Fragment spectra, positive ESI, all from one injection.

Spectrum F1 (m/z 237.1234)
**FAINT [below 10%]** 237.122 [precursor] / 220.144 / 220.133 / 220.097 / 192.102 / 192.066 / 191.082 / 155.107 [C9H15O2+ (C3H2N2O lost)] / 138.055 / 137.108 / 121.084 / 107.049 / 101.060 / 89.060 / 87.044 / 81.034 / 55.055
**INTENSE [above 50% of base peak]** 120.081 [C8H10N+]
Which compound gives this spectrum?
Ion formula C12H17N2O3+; adduct and structure open. Class: Carboxylic acids and derivatives. Observed at 0.6 min.

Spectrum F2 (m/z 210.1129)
**FAINT [below 10%]** 195.123 / 193.930 / 193.098 / 192.102 [C11H14NO2+ (H2O lost)] / 189.008 / 167.070 [C9H11O3+ (C2H5N lost)] / 140.071 [C7H10NO2+ (C4H6O lost)] / 126.055 [C6H8NO2+ (C5H8O lost)] / 124.076 [C7H10NO+ (C4H6O2 lost)] / 83.049 [C5H7O+]
**MODERATE [10-50%]** 149.060 [C9H9O2+ (C2H7NO lost)] / 105.034 [C7H5O+] / 101.060 [C5H9O2+] / 89.060 / 87.044 [C4H7O2+] / 55.055 [C4H7+]
**INTENSE [above 50% of base peak]** 210.113 [precursor] / 110.060 [C6H8NO+]
Annotation?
Ion formula C11H16NO3+; adduct and structure open. Observed at 0.6 min.

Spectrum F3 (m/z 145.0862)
**FAINT [below 10%]** 128.079 / 127.039 / 100.112 / 99.081 / 85.065 [C5H9O+ (C2H4O2 lost)] / 84.081 / 82.073 / 81.034 [C5H5O+ (C2H8O2 lost)] / 79.054 [C6H7+ (CH6O3 lost)] / 71.049 [C4H7O+ (C3H6O2 lost)] / 67.055 [C5H7+ (C2H6O3 lost)] / 57.034
**MODERATE [10-50%]** 126.092 / 109.065 [C7H9O+ (2 H2O lost)] / 99.044 [C5H7O2+ (C2H6O lost)] / 85.029 [C4H5O2+ (C3H8O lost)] / 81.070 [C6H9+ (CH2O2 + H2O lost)]
**INTENSE [above 50% of base peak]** 127.076 [C7H11O2+ (H2O lost)]
What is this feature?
Likely formula C7H12O3 ([M+H]+, ion C7H13O3+). Observed at 0.6 min.
Chance of each structure for C7H12O3 [M+H]+: 3-(oxolan-2-yl)propanoic acid, O=C(O)CCC1CCCO1: 6%; 5-(2-hydroxypropyl)oxolan-2-one, CC(O)CC1CCC(=O)O1: 4%; something else: 90%

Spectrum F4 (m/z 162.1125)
**FAINT [below 10%]** 145.086 [C7H13O3+ (NH3 lost)] / 139.983 / 128.079 / 117.055 / 115.076 / 109.065 [C7H9O+ (2 H2O + NH3 lost)] / 105.034 / 99.081 [C6H11O+ (CH5NO2 lost)] / 97.029 / 85.065 [C5H9O+ (C2H7NO2 lost)] / 81.034 [C5H5O+ (C2H11NO2 lost)] / 79.054 [C6H7+ (CH9NO3 lost)] / 71.049 [C4H7O+ (C3H9NO2 lost)] / 69.034 [C4H5O+ (C3H11NO2 lost)] / 57.034 [C3H5O+]
**MODERATE [10-50%]** 85.029 [C4H5O2+ (C3H11NO lost)] / 81.070 [C6H9+ (CH7NO3 lost)]
**INTENSE [above 50% of base peak]** 127.076 [C7H11O2+ (H2O + NH3 lost)]
Which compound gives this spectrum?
Level 3: related to the [M+NH4]+ ion of gamma-Octanolactone, CCCCC1CCC(=O)O1, with +O -CH2 (+1.9793 Da). Ion C7H16NO3+, neutral C7H12O3. The link is tentative. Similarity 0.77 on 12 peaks. Observed at 0.6 min.

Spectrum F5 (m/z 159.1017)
**FAINT [below 10%]** 142.095 / 141.055 / 131.975 / 128.951 / 123.081 [C8H11O+ (2 H2O lost)] / 112.076 / 98.068 / 95.086 [C7H11+ (CH2O2 + H2O lost)] / 95.049 / 81.070 [C6H9+ (C2H6O3 lost)] / 72.937 / 71.049 [C4H7O+ (C4H8O2 lost)] / 55.018
**MODERATE [10-50%]** 141.091 [C8H13O2+ (H2O lost)] / 113.964 / 113.060 [C6H9O2+ (C2H6O lost)] / 100.076
**INTENSE [above 50% of base peak]** 97.065 [C6H9O+ (C2H6O2 lost)]
Which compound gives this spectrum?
Likely formula C8H14O3 ([M+H]+, ion C8H15O3+). Observed at 0.7 min.

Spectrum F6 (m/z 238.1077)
**FAINT [below 10%]** 222.113 / 220.145 / 195.123 / 193.930 / 193.070 / 164.071 [C9H10NO2+ (C3H6O2 lost)] / 163.075 [C10H11O2+ (C2H5NO2 lost)] / 133.086 [C6H13O3+] / 101.060 [C5H9O2+] / 87.044 [C4H7O2+]
**MODERATE [10-50%]** 220.097 [C12H14NO3+ (H2O lost)] / 193.106 / 121.084 / 89.060 [C4H9O2+]
**INTENSE [above 50% of base peak]** 238.108 [precursor] / 192.102 [C11H14NO2+ (CH2O2 lost)] / 192.066 [C10H10NO3+ (C2H6O lost)] / 120.081 [C8H10N+]
Identity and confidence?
Likely formula C12H15NO4 ([M+H]+, ion C12H16NO4+). Observed at 0.7 min.

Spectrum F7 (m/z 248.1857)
**MODERATE [10-50%]** 215.091 / 201.124 / 195.102 / 169.086 / 149.096 [C10H13O+ (C2H13NO3 lost)] / 127.076 [C7H11O2+] / 125.096 [C8H13O+] / 116.071 / 97.065 [C6H9O+] / 95.086 [C7H11+] / 85.065 [C5H9O+] / 70.065 / 56.050
**INTENSE [above 50% of base peak]** 185.118 [C10H17O3+ (C2H9NO lost)] / 167.107 [C10H15O2+ (C2H11NO2 lost)] / 155.107 [C9H15O2+ (C3H11NO2 lost)] / 109.065 [C7H9O+] / 104.053
Best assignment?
Ion formula C12H26NO4+; adduct and structure open. Observed at 0.7 min.

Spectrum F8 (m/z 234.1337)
**MODERATE [10-50%]** 211.941 / 163.075 [C10H11O2+ (H9NO3 lost)] / 153.091 [C9H13O2+ (CH7NO3 lost)] / 141.055 [C7H9O3+ (C3H11NO2 lost)] / 139.076 [C8H11O2+ (C2H9NO3 lost)] / 135.081 [C9H11O+ (CH9NO4 lost)] / 132.102 / 123.044 [C7H7O2+] / 111.081 [C7H11O+] / 99.044 [C5H7O2+] / 95.049 [C6H7O+] / 86.097
**INTENSE [above 50% of base peak]** 199.097 [C10H15O4+ (H2O + NH3 lost)] / 193.931 / 181.086 [C10H13O3+ (2 H2O + NH3 lost)] / 125.024 [C6H5O3+] / 113.964 / 74.060
What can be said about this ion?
Ion formula C10H20NO5+; adduct and structure open. Observed at 0.7 min.

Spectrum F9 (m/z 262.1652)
**MODERATE [10-50%]** 243.134 / 229.107 / 227.091 / 197.129 / 191.107 [C12H15O2+ (H9NO3 lost)] / 181.086 [C10H13O3+ (C2H11NO2 lost)] / 84.045 / 81.070 [C6H9+]
**INTENSE [above 50% of base peak]** 199.097 [C10H15O4+ (C2H9NO lost)] / 183.102 [C10H15O3+ (C2H9NO2 lost)] / 169.086 [C9H13O3+ (C3H11NO2 lost)] / 132.102 / 130.087 / 127.076 [C7H11O2+] / 109.065 [C7H9O+] / 99.044 [C5H7O2+] / 86.097 / 81.034 [C5H5O+]
Annotation?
Ion formula C12H24NO5+; adduct and structure open. Observed at 0.7 min.

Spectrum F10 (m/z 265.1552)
**FAINT [below 10%]** 249.123 [C13H17N2O3+ (CH4 lost)] / 248.128 [C14H18NO3+ (NH3 lost)] / 201.112 / 183.102 [C10H15O3+ (C4H6N2 lost)] / 169.086 [C9H13O3+ (C5H8N2 lost)] / 99.044 [C5H7O2+] / 90.055 [C3H8NO2+] / 88.039 [C3H6NO2+] / 83.049 [C5H7O+] / 59.050 [C3H7O+] / 55.055 [C4H7+]
**MODERATE [10-50%]** 247.108 / 166.086 [C9H12NO2+ (C5H9NO lost)] / 165.102 [C9H13N2O+] / 122.072 / 101.060 [C5H9O2+] / 96.044 [C5H6NO+]
**INTENSE [above 50% of base peak]** 265.155 [precursor]
What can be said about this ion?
Ion formula C14H21N2O3+; adduct and structure open. Observed at 0.7 min.

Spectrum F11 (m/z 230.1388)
**FAINT [below 10%]** 212.128 / 194.118 [C11H16NO2+ (2 H2O lost)] / 186.113 / 185.165 / 185.137 / 167.126 / 167.070 / 118.086 / 116.071 [C5H10NO2+] / 109.065 / 87.100 / 72.081 / 70.065 [C4H8N+] / 69.070 [C5H9+]
**MODERATE [10-50%]** 166.123 [C10H16NO+ (CH2O2 + H2O lost)]
**INTENSE [above 50% of base peak]** 230.139 [precursor] / 184.134 [C10H18NO2+ (CH2O2 lost)] / 86.097 [C5H12N+]
Identity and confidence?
Ion formula C11H20NO4+; adduct and structure open. Class: Carboxylic acids and derivatives. Observed at 0.7 min.

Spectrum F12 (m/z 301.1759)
**FAINT [below 10%]** 284.092 / 265.155 [C14H21N2O3+ (2 H2O lost)] / 247.144 [C14H19N2O2+ (3 H2O lost)] / 223.144 [C12H19N2O2+ (C2H6O3 lost)] / 213.160 [C11H21N2O2+ (C3H4O3 lost)] / 205.134 [C12H17N2O+ (C2H8O4 lost)] / 132.066 [C5H10NO3+] / 89.060 [C4H9O2+] / 70.065 [C4H8N+]
**MODERATE [10-50%]** 283.164 / 255.134 [C12H19N2O4+ (C2H6O lost)] / 213.124 [C10H17N2O3+ (C4H8O2 lost)] / 185.165 [C10H21N2O+] / 126.092 [C7H12NO+] / 86.097 [C5H12N+] / 84.081 [C5H10N+] / 72.081 [C4H10N+]
**INTENSE [above 50% of base peak]** 301.176 [precursor]
What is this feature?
Ion formula C14H25N2O5+; adduct and structure open. Observed at 0.7 min.

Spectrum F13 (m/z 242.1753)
**MODERATE [10-50%]** 224.092 / 207.065 / 206.154 [C13H20NO+ (2 H2O lost)] / 180.066 / 179.070 / 175.097 / 161.060 / 152.071 / 143.107 [C8H15O2+ (C5H9NO lost)] / 125.097 [C8H13O+] / 123.044 [C7H7O2+] / 99.044 [C5H7O2+] / 98.097 [C6H12N+] / 95.049 [C6H7O+] / 82.065 [C5H8N+] / 70.065 [C4H8N+]
**INTENSE [above 50% of base peak]** 242.175 [precursor] / 224.165 [C13H22NO2+ (H2O lost)]
What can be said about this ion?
Ion formula C13H24NO3+; adduct and structure open. Observed at 0.8 min.

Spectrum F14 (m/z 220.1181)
**FAINT [below 10%]** 220.119 [precursor] / 203.092 [C9H15O5+ (NH3 lost)] / 155.107 / 141.091 [C8H13O2+ (CH5NO3 lost)] / 111.081 [C7H11O+] / 109.065 [C7H9O+] / 101.023 [C4H5O3+] / 97.065 [C6H9O+] / 93.070 [C7H9+]
**MODERATE [10-50%]** 186.085 / 167.070 [C9H11O3+ (2 H2O + NH3 lost)] / 149.060 [C9H9O2+ (H9NO3 lost)] / 143.071 [C7H11O3+ (C2H7NO2 lost)] / 141.055 [C7H9O3+ (C2H9NO2 lost)] / 139.076 [C8H11O2+ (CH7NO3 lost)] / 125.060 [C7H9O2+ (C2H9NO3 lost)] / 121.065 [C8H9O+ (CH9NO4 lost)]
**INTENSE [above 50% of base peak]** 185.081 [C9H13O4+ (H2O + NH3 lost)]
What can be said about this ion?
Ion formula C9H18NO5+; adduct and structure open. Observed at 0.8 min.

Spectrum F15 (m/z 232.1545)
**FAINT [below 10%]** 197.081 / 163.076 / 139.076 [C8H11O2+ (C3H11NO2 lost)] / 137.060 [C8H9O2+ (C3H13NO2 lost)] / 99.044 [C5H7O2+] / 95.049 [C6H7O+] / 87.100 / 55.055 [C4H7+]
**MODERATE [10-50%]** 199.097 / 185.137 / 181.086 / 132.102 [C6H14NO2+] / 125.024 [C6H5O3+] / 74.060 [C3H8NO+] / 73.084 / 69.070 [C5H9+]
**INTENSE [above 50% of base peak]** 86.097 [C5H12N+] / 72.081 [C4H10N+]
Best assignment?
Ion formula C11H22NO4+; adduct and structure open. Observed at 0.8 min.

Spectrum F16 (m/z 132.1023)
**FAINT [below 10%]** 132.102 [precursor] / 122.019 / 115.076 [C6H11O2+ (NH3 lost)] / 105.070 / 97.065 / 97.029 / 90.948 / 90.055 / 88.039 / 87.100 / 85.065 / 74.024 [C2H4NO2+ (C4H10 lost)] / 73.065 [C4H9O+ (C2H5NO lost)] / 69.034
**MODERATE [10-50%]** 113.964 / 72.937 / 69.070 [C5H9+ (CH5NO2 lost)]
**INTENSE [above 50% of base peak]** 86.097 [C5H12N+ (CH2O2 lost)]
Best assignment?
Likely formula C6H13NO2 ([M+H]+, ion C6H14NO2+). Class: Carboxylic acids and derivatives. Observed at 0.8 min.
Chance of each structure for C6H13NO2 [M+H]+: Leucine, CC(C)CC(N)C(=O)O: 22%; Isoleucine, CCC(C)C(N)C(=O)O: 12%; Norleucine, CCCCC(N)C(=O)O: 5%; something else: 61%

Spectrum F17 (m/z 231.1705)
**FAINT [below 10%]** 231.170 [precursor] / 194.118 / 185.165 [C10H21N2O+ (CH2O2 lost)] / 185.137 / 167.126 / 166.123 / 132.102 [C6H14NO2+ (C5H9NO lost)] / 118.086 / 87.100 / 73.084 / 55.055 [C4H7+]
**MODERATE [10-50%]** 184.134
**INTENSE [above 50% of base peak]** 86.097 [C5H12N+] / 72.081 [C4H10N+]
Identity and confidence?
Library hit: ValylIsoleucine; C11H22N2O3; [M+H]+; CCC(C)C(NC(=O)C(N)C(C)C)C(=O)O. No standard was run, so an isomer is possible. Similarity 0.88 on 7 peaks. Observed at 0.8 min.

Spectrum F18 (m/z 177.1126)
**FAINT [below 10%]** 154.942 / 143.071 [C7H11O3+ (CH6O lost)] / 142.095 / 141.055 / 135.946 / 131.975 / 113.060 [C6H9O2+ (C2H8O2 lost)] / 109.065 [C7H9O+ (CH8O3 lost)] / 98.068 / 81.070 [C6H9+ (C2H8O4 lost)] / 73.029 [C3H5O2+]
**MODERATE [10-50%]** 172.953 / 160.076 / 128.951 / 123.081 [C8H11O+ (3 H2O lost)] / 95.086 [C7H11+ (CH6O4 lost)]
**INTENSE [above 50% of base peak]** 141.091 [C8H13O2+ (2 H2O lost)] / 97.065 [C6H9O+ (C2H8O3 lost)]
Annotation?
Likely formula C8H16O4 ([M+H]+, ion C8H17O4+). Observed at 0.8 min.
Chance of each structure for C8H16O4 [M+H]+: CC(O)C1(O)CCC(O)OC1C (in silico): 18%; 2,3-Dihydropyrenophorolic acid, CC(O)CCC(O)CCC(=O)O: 4%; something else: 78%

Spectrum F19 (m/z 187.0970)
**FAINT [below 10%]** 140.144 / 125.060 [C7H9O2+ (C2H6O2 lost)] / 111.044 [C6H7O2+ (C3H8O2 lost)] / 85.065 [C5H9O+] / 82.073 / 79.054 [C6H7+]
**MODERATE [10-50%]** 170.118 / 169.086 [C9H13O3+ (H2O lost)] / 151.076 [C9H11O2+ (2 H2O lost)] / 142.095 / 127.076 [C7H11O2+ (C2H4O2 lost)] / 123.081 [C8H11O+ (CH2O2 + H2O lost)] / 109.065 [C7H9O+ (C2H6O3 lost)] / 97.065 [C6H9O+ (C3H6O3 lost)] / 95.086 [C7H11+ (C2H4O4 lost)]
**INTENSE [above 50% of base peak]** 141.091 [C8H13O2+ (CH2O2 lost)] / 99.081 [C6H11O+ (C3H4O3 lost)] / 81.070 [C6H9+]
Best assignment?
Likely formula C9H14O4 ([M+H]+, ion C9H15O4+). Observed at 0.9 min.

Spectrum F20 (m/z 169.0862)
**MODERATE [10-50%]** 169.086 [precursor] / 151.076 [C9H11O2+ (H2O lost)] / 125.060 [C7H9O2+ (C2H4O lost)] / 124.076 / 111.081 [C7H11O+ (C2H2O2 lost)] / 111.044 [C6H7O2+ (C3H6O lost)] / 110.060 / 99.081 [C6H11O+ (C3H2O2 lost)] / 97.065 [C6H9O+ (C3H4O2 lost)] / 95.086 [C7H11+ (C2H2O3 lost)] / 95.049 [C6H7O+ (C3H6O2 lost)] / 88.076
**INTENSE [above 50% of base peak]** 152.071 / 141.091 [C8H13O2+ (CO lost)] / 123.081 [C8H11O+ (CH2O2 lost)] / 123.044 [C7H7O2+ (C2H6O lost)] / 109.065 [C7H9O+ (C2H4O2 lost)] / 81.070 [C6H9+ (C3H4O3 lost)]
Identity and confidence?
Ion formula C9H13O3+; adduct and structure open. Observed at 0.9 min.

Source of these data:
Source: Homo sapiens
Mass spectrometer: Q Exactive
Study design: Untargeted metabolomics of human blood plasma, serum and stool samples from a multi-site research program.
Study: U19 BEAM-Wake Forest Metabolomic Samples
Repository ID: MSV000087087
